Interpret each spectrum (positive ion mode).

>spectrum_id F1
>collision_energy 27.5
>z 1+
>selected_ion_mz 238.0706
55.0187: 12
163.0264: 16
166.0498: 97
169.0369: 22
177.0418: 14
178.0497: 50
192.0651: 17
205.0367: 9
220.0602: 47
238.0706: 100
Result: Composition C11H12NO5+; not identified further.
Peak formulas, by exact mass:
- 55.0187: C3H3O+
- 163.0264: C8H5NO3+•
- 166.0498: C8H8NO3+ (loss of C3H4O2)
- 169.0369: C7H7NO4+•
- 177.0418: C9H7NO3+•
- 178.0497: C9H8NO3+ (loss of C2H4O2)
- 192.0651: C10H10NO3+ (loss of CH2O2)
- 220.0602: C11H10NO4+ (loss of H2O)
- 238.0706: C11H12NO5+ (precursor)

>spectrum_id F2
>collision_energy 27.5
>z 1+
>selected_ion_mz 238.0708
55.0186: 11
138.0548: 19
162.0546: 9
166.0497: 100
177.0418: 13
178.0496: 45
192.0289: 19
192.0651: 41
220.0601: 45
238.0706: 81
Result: Composition C11H12NO5+; not identified further.
Peak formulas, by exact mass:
- 55.0186: C3H3O+
- 138.0548: C7H8NO2+
- 162.0546: C9H8NO2+ (loss of C2H4O3)
- 166.0497: C8H8NO3+ (loss of C3H4O2)
- 177.0418: C9H7NO3+•
- 178.0496: C9H8NO3+ (loss of C2H4O2)
- 192.0289: C9H6NO4+ (loss of C2H6O)
- 192.0651: C10H10NO3+ (loss of CH2O2)
- 220.0601: C11H10NO4+ (loss of H2O)
- 238.0706: C11H12NO5+ (precursor)

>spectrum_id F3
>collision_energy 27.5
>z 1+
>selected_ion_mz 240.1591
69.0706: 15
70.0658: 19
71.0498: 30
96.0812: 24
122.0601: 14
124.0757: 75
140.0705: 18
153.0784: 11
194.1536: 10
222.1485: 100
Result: Likely formula C13H21NO3 ([M+H]+, ion C13H22NO3+).
Peak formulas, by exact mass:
- 69.0706: C5H9+
- 70.0658: C4H8N+
- 71.0498: C4H7O+
- 96.0812: C6H10N+
- 122.0601: C7H8NO+
- 124.0757: C7H10NO+
- 140.0705: C7H10NO2+
- 153.0784: C8H11NO2+•
- 194.1536: C12H20NO+ (loss of CH2O2)
- 222.1485: C13H20NO2+ (loss of H2O)

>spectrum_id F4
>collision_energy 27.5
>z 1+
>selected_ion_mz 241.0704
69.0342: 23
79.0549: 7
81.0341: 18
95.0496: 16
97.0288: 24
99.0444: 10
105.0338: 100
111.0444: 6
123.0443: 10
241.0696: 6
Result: Likely formula C11H12O6 ([M+H]+, ion C11H13O6+).
Structure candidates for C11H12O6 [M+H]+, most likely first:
- O=C(OCC(O)C(O)C(=O)O)c1ccccc1 (in silico) (0.08)
- 2-benzoyloxy-3,4-dihydroxybutanoic acid, O=C(OC(C(=O)O)C(O)CO)c1ccccc1 (0.04)
- [(2R,3S)-2,3,4-trihydroxybutanoyl] benzoate, O=C(OC(=O)C(O)C(O)CO)c1ccccc1 (0.03)
- other (0.85)
Peak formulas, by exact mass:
- 69.0342: C4H5O+
- 79.0549: C6H7+
- 81.0341: C5H5O+
- 95.0496: C6H7O+
- 97.0288: C5H5O2+
- 99.0444: C5H7O2+
- 105.0338: C7H5O+
- 111.0444: C6H7O2+
- 123.0443: C7H7O2+
- 241.0696: C11H13O6+ (precursor)

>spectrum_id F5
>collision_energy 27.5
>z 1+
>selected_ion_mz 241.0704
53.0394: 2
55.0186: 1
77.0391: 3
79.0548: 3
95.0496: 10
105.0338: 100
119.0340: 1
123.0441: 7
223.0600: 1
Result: Likely formula C11H12O6 ([M+H]+, ion C11H13O6+).
Structure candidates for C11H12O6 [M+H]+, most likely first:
- O=C(OCC(O)C(O)C(=O)O)c1ccccc1 (in silico) (0.21)
- 2-benzoyloxy-3,4-dihydroxybutanoic acid, O=C(OC(C(=O)O)C(O)CO)c1ccccc1 (0.06)
- other (0.73)
Peak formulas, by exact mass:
- 95.0496: C6H7O+
- 105.0338: C7H5O+
- 123.0441: C7H7O2+

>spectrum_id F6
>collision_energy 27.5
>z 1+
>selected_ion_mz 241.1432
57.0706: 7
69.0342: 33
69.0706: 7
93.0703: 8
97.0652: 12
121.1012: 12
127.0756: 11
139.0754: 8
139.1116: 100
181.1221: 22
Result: Likely formula C13H20O4 ([M+H]+, ion C13H21O4+).
Peak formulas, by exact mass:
- 57.0706: C4H9+
- 69.0342: C4H5O+
- 69.0706: C5H9+
- 93.0703: C7H9+
- 97.0652: C6H9O+
- 121.1012: C9H13+
- 127.0756: C7H11O2+
- 139.0754: C8H11O2+
- 139.1116: C9H15O+
- 181.1221: C11H17O2+ (loss of C2H4O2)

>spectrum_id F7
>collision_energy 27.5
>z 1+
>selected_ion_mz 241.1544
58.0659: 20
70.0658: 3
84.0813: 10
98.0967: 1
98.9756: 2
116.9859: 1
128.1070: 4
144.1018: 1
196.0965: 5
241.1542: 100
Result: Composition C12H21N2O3+; not identified further.
Structure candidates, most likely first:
- N,N-dimethyl-prolyl-proline, C[N+]1(C)CCCC1C(=O)N1CCCC1C(=O)O as [M]+ (0.30)
- CN(C)CCC=CC(=O)N1CCCC1C(=O)O as [M+H]+ (in silico) (0.03)
- other (0.67)
Peak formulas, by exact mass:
- 58.0659: C3H8N+
- 70.0658: C4H8N+
- 84.0813: C5H10N+
- 98.0967: C6H12N+
- 128.1070: C7H14NO+
- 144.1018: C7H14NO2+ (loss of C5H7NO)
- 196.0965: C10H14NO3+ (loss of C2H7N)
- 241.1542: C12H21N2O3+ (precursor)

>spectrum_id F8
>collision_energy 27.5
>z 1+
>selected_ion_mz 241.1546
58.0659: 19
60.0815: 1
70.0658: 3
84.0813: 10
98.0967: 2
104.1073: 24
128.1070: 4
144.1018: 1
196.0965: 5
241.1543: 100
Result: Composition C12H21N2O3+; not identified further.
Peak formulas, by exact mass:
- 58.0659: C3H8N+
- 60.0815: C3H10N+
- 70.0658: C4H8N+
- 84.0813: C5H10N+
- 98.0967: C6H12N+
- 104.1073: C5H14NO+
- 128.1070: C7H14NO+
- 144.1018: C7H14NO2+ (loss of C5H7NO)
- 196.0965: C10H14NO3+ (loss of C2H7N)
- 241.1543: C12H21N2O3+ (precursor)

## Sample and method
Species named by the depositors: Aconitum carmichaelii
MS platform: Q Exactive
Dataset: Reference metabolome of Aconitum carmichaelii, several tissues, redundant spectra removed
